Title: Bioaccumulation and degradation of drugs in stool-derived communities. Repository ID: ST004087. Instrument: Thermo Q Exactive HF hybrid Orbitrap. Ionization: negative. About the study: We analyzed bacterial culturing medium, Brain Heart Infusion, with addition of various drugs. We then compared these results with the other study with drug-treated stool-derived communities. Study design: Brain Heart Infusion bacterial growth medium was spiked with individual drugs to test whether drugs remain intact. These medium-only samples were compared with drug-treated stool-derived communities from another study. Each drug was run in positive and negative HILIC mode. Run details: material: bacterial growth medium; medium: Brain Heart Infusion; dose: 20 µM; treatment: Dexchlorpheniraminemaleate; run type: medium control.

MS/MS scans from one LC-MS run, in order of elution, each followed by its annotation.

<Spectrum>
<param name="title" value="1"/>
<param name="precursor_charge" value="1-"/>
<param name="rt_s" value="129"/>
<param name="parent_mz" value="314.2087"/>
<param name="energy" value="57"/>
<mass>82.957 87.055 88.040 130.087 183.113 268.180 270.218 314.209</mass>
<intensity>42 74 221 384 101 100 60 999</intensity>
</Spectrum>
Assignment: Ion formula C15H28N3O4-; adduct and structure open.

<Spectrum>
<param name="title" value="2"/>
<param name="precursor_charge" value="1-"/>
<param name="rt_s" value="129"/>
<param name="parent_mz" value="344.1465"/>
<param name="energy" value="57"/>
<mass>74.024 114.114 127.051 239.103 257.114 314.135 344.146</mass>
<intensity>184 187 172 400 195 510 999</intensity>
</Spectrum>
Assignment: Ion formula C14H22N3O7-; adduct and structure open. This ion alone may not settle the call.

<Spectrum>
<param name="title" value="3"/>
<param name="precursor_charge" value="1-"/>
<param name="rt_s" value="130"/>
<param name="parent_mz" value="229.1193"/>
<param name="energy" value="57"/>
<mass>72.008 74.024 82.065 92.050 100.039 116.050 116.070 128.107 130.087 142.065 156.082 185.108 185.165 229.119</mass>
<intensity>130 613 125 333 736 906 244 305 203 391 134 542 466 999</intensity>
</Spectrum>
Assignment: Fragments: 116.050 C8H6N-, 100.039 C4H6NO2-. Ion C10H17N2O4-, likely [M-H]- of C10H18N2O4; structure open.
